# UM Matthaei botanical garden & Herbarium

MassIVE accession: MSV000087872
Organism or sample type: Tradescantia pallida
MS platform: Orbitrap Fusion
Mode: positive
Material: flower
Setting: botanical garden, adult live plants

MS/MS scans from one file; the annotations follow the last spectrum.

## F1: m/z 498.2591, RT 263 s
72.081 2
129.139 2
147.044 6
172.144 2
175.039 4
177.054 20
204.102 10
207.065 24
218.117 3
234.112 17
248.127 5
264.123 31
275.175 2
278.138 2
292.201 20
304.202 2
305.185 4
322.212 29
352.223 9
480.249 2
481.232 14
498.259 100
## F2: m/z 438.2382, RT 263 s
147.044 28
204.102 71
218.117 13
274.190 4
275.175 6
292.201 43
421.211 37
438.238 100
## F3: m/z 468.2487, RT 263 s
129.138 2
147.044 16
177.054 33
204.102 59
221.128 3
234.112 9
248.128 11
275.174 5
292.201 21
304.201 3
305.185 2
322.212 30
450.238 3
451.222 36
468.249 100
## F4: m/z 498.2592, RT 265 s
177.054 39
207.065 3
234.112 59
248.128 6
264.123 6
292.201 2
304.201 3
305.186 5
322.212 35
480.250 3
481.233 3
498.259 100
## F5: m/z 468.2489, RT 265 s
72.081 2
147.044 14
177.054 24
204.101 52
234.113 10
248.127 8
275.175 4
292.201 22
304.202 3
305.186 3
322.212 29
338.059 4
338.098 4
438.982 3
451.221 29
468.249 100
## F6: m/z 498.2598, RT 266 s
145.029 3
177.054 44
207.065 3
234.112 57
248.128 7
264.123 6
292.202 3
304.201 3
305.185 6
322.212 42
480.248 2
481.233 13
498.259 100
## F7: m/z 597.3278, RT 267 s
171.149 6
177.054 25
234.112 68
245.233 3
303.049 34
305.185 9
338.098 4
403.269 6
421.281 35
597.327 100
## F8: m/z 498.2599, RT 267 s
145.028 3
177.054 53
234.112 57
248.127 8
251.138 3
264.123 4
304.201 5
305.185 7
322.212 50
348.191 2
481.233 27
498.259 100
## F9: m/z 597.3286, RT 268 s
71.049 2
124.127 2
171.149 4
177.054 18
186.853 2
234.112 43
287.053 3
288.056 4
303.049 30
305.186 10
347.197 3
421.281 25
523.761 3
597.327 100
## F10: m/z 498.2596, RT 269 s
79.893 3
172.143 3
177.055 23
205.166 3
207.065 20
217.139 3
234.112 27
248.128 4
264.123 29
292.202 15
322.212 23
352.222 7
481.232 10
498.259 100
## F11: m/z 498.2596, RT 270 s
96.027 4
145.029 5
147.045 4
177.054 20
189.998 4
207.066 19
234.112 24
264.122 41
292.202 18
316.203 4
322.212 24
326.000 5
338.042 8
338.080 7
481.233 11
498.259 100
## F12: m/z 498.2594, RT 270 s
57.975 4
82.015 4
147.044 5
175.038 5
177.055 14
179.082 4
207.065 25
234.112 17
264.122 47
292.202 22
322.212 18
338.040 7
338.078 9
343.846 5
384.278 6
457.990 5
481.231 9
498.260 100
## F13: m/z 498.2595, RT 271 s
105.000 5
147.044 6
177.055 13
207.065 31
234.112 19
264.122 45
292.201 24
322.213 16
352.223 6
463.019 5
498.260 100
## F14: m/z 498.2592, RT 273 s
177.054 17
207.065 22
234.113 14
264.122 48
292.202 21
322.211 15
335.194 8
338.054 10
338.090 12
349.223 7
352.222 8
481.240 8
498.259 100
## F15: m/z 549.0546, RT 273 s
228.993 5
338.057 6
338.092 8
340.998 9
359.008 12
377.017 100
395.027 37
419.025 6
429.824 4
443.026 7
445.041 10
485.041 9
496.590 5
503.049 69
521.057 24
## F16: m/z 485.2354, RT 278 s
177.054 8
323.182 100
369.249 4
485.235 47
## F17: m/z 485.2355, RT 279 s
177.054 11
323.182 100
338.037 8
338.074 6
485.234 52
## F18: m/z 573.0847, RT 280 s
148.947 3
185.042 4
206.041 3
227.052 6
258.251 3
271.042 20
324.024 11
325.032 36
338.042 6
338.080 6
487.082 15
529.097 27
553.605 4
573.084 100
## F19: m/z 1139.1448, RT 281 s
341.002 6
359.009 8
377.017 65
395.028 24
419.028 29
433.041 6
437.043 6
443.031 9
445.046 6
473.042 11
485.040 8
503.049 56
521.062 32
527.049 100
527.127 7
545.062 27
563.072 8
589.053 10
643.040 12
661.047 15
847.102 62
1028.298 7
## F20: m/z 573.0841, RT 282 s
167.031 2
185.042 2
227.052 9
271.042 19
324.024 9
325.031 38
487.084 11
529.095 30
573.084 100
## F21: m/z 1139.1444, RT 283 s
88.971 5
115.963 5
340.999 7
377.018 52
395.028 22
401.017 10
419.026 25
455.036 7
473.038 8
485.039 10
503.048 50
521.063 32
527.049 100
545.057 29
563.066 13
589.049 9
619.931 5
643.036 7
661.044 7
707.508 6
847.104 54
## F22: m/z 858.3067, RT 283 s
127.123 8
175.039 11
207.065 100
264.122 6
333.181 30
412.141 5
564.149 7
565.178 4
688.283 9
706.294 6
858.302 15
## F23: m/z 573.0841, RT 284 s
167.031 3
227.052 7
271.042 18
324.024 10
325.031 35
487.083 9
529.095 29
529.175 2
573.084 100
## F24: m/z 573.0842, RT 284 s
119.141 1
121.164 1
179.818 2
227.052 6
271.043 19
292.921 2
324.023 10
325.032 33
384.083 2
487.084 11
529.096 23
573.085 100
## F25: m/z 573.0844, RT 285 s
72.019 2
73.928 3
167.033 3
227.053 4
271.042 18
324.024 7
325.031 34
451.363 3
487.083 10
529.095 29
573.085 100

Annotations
F1 (498.2591): Main product ions: 322.212 C17H28N3O3+, 264.123 C14H18NO4+, 207.065 C11H11O4+. Ion C27H36N3O6+, likely [M+H]+ of C27H35N3O6; structure open.
Chance of each structure for C27H35N3O6 [M+H]+: COc1cc(C=CC(=O)N(CCCN)CCCCNC(=O)C=Cc2ccc(O)cc2)cc(OC)c1O (in silico) (6%) | COc1cc(C=CC(=O)NCCCNCCCCNC(=O)C=Cc2ccc(O)cc2)cc(OC)c1O (in silico) (5%) | COc1cc(C=CC(=O)NCCCN(CCCCN)C(=O)C=Cc2ccc(O)cc2)cc(OC)c1O (in silico) (4%) | other (85%)
F2 (438.2382): Fragments: 421.211 C25H29N2O4+, 292.201 C16H26N3O2+, 275.175 C16H23N2O2+, 218.117 C13H16NO2+, 204.102 C12H14NO2+, 147.044 C9H7O2+. Ion formula C25H32N3O4+; adduct and structure open.
F3 (468.2487): Ion formula C26H34N3O5+; adduct and structure open. Likely class: Cinnamic acids and derivatives.
F4 (498.2592): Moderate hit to Di-feruloyl-spermidine, COc1cc(C=CC(=O)NCCCCNCCCNC(=O)C=Cc2ccc(O)c(OC)c2)ccc1O; C27H35N3O6 as [M+H]+. The formula is firmer than the structure.
F5 (468.2489): Ion formula C26H34N3O5+; adduct and structure open.
F6 (498.2598): Ion formula C27H36N3O6+; adduct and structure open. Likely class: Phenols.
F7 (597.3278): Assigned ions: 421.281 C22H37N4O4+, 303.049 C15H11O7+, 234.112 C13H16NO3+. Ion C32H45N4O7+, likely [M+H]+ of C32H44N4O7; structure open.
Chance of each structure for C32H44N4O7 [M+H]+: COc1cc(C=CC(=O)NCCCNCCCCN(CCCNC(C)=O)C(=O)C=Cc2ccc(O)c(OC)c2)ccc1O (in silico) (15%) | COc1cc(C=CC(=O)NCCCNCCCCNCCCNC(=O)C=Cc2ccc(OC(C)=O)c(OC)c2)ccc1O (in silico) (3%) | other (82%)
F8 (498.2599): Fragment formulas: 234.112 C13H16NO3+, 177.054 C10H9O3+. [M+H]+ of C27H35N3O6: Di-feruloyl-spermidine, COc1cc(C=CC(=O)NCCCCNCCCNC(=O)C=Cc2ccc(O)c(OC)c2)ccc1O, or an isomer much like it. Likely class: Phenols.
Chance of each structure for C27H35N3O6 [M+H]+: Di-feruloyl-spermidine, COc1cc(C=CC(=O)NCCCCNCCCNC(=O)C=Cc2ccc(O)c(OC)c2)ccc1O (42%) | COc1cc(C=CC(=O)NCCCN(CCCCN)C(=O)C=Cc2ccc(O)c(OC)c2)ccc1O (14%) | COc1cc(C=CC(=O)NCCCCN(CCCN)C(=O)C=Cc2ccc(O)c(OC)c2)ccc1O (10%) | other (34%)
F9 (597.3286): Ion C32H45N4O7+, likely [M+H]+ of C32H44N4O7; structure open.
Chance of each structure for C32H44N4O7 [M+H]+: COc1cc(C=CC(=O)NCCCNCCCCN(CCCNC(C)=O)C(=O)C=Cc2ccc(O)c(OC)c2)ccc1O (in silico) (15%) | COc1cc(C=CC(=O)NCCCNCCCCNCCCNC(=O)C=Cc2ccc(OC(C)=O)c(OC)c2)ccc1O (in silico) (3%) | other (82%)
F10 (498.2596): Ion C27H36N3O6+, likely [M+H]+ of C27H35N3O6; structure open.
Chance of each structure for C27H35N3O6 [M+H]+: COc1cc(C=CC(=O)N(CCCN)CCCCNC(=O)C=Cc2ccc(O)cc2)cc(OC)c1O (in silico) (6%) | COc1cc(C=CC(=O)NCCCNCCCCNC(=O)C=Cc2ccc(O)cc2)cc(OC)c1O (in silico) (5%) | COc1cc(C=CC(=O)NCCCN(CCCCN)C(=O)C=Cc2ccc(O)cc2)cc(OC)c1O (in silico) (4%) | other (85%)
F11 (498.2596): Fragment formulas: 264.122 C14H18NO4+, 234.112 C13H16NO3+. Ion C27H36N3O6+, likely [M+H]+ of C27H35N3O6; structure open.
Chance of each structure for C27H35N3O6 [M+H]+: COc1cc(C=CC(=O)N(CCCN)CCCCNC(=O)C=Cc2ccc(O)cc2)cc(OC)c1O (in silico) (6%) | COc1cc(C=CC(=O)NCCCNCCCCNC(=O)C=Cc2ccc(O)cc2)cc(OC)c1O (in silico) (5%) | COc1cc(C=CC(=O)NCCCN(CCCCN)C(=O)C=Cc2ccc(O)cc2)cc(OC)c1O (in silico) (4%) | other (85%)
F12 (498.2594): Peaks explained: 292.202 C16H26N3O2+, 264.122 C14H18NO4+, 207.065 C11H11O4+. Ion C27H36N3O6+, likely [M+H]+ of C27H35N3O6; structure open.
Chance of each structure for C27H35N3O6 [M+H]+: COc1cc(C=CC(=O)N(CCCN)CCCCNC(=O)C=Cc2ccc(O)cc2)cc(OC)c1O (in silico) (6%) | COc1cc(C=CC(=O)NCCCNCCCCNC(=O)C=Cc2ccc(O)cc2)cc(OC)c1O (in silico) (5%) | COc1cc(C=CC(=O)NCCCN(CCCCN)C(=O)C=Cc2ccc(O)cc2)cc(OC)c1O (in silico) (4%) | other (85%)
F13 (498.2595): Ion C27H36N3O6+, likely [M+H]+ of C27H35N3O6; structure open.
Chance of each structure for C27H35N3O6 [M+H]+: COc1cc(C=CC(=O)N(CCCN)CCCCNC(=O)C=Cc2ccc(O)cc2)cc(OC)c1O (in silico) (6%) | COc1cc(C=CC(=O)NCCCNCCCCNC(=O)C=Cc2ccc(O)cc2)cc(OC)c1O (in silico) (5%) | COc1cc(C=CC(=O)NCCCN(CCCCN)C(=O)C=Cc2ccc(O)cc2)cc(OC)c1O (in silico) (4%) | other (85%)
F14 (498.2592): Main product ions: 292.202 C16H26N3O2+, 264.122 C14H18NO4+, 207.065 C11H11O4+, 177.054 C10H9O3+. Ion C27H36N3O6+, likely [M+H]+ of C27H35N3O6; structure open.
Chance of each structure for C27H35N3O6 [M+H]+: COc1cc(C=CC(=O)N(CCCN)CCCCNC(=O)C=Cc2ccc(O)cc2)cc(OC)c1O (in silico) (6%) | COc1cc(C=CC(=O)NCCCNCCCCNC(=O)C=Cc2ccc(O)cc2)cc(OC)c1O (in silico) (5%) | COc1cc(C=CC(=O)NCCCN(CCCCN)C(=O)C=Cc2ccc(O)cc2)cc(OC)c1O (in silico) (4%) | other (85%)
F15 (549.0546): No annotation.
F16 (485.2354): Not annotated.
F17 (485.2355): Not annotated.
F18 (573.0847): C24H22O15, [M+Na]+: Quercetin 3-O-malonylglucoside or an isomer (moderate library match). C(C(=O)O)C(=O)OCC1OC(Oc2c(-c3ccc(O)c(O)c3)oc3cc(O)cc(O)c3c2=O)C(O)C(O)C1O. Class: Phenylpropanoids and polyketides > Flavonoids.
F19 (1139.1448): No confident match or formula.
F20 (573.0841): Tentative: Quercetin 3-O-malonylglucoside (C24H22O15, [M+Na]+), O=C(O)CC(=O)OCC1OC(Oc2c(-c3ccc(O)c(O)c3)oc3cc(O)cc(O)c3c2=O)C(O)C(O)C1O, or a close isomer. Belongs to Phenylpropanoids and polyketides > Flavonoids.
F21 (1139.1444): No confident match or formula.
F22 (858.3067): No annotation.
F23 (573.0841): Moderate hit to Quercetin 3-O-malonylglucoside, C(=O)(CC(=O)O)OCC1OC(Oc2c(-c3ccc(O)c(O)c3)oc3cc(O)cc(O)c3c2=O)C(O)C(O)C1O; C24H22O15 as [M+Na]+. The formula is firmer than the structure. Compound class: Phenylpropanoids and polyketides > Flavonoids.
F24 (573.0842): Fragments: 529.096 C23H22NaO13+, 487.084 C21H20NaO12+, 325.032 C15H10NaO7+, 271.043 C9H12NaO8+, 227.052 C8H12NaO6+. Tentative: Quercetin 3-O-malonylglucoside (C24H22O15, [M+Na]+), O=C(O)CC(=O)OCC1OC(Oc2c(-c3ccc(O)c(O)c3)oc3cc(O)cc(O)c3c2=O)C(O)C(O)C1O, or a close isomer. Class: Flavonoids.
F25 (573.0844): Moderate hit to Quercetin 3-O-malonylglucoside, O=C(O)CC(=O)OCC1OC(Oc2c(-c3ccc(O)c(O)c3)oc3cc(O)cc(O)c3c2=O)C(O)C(O)C1O; C24H22O15 as [M+Na]+. The formula is firmer than the structure.
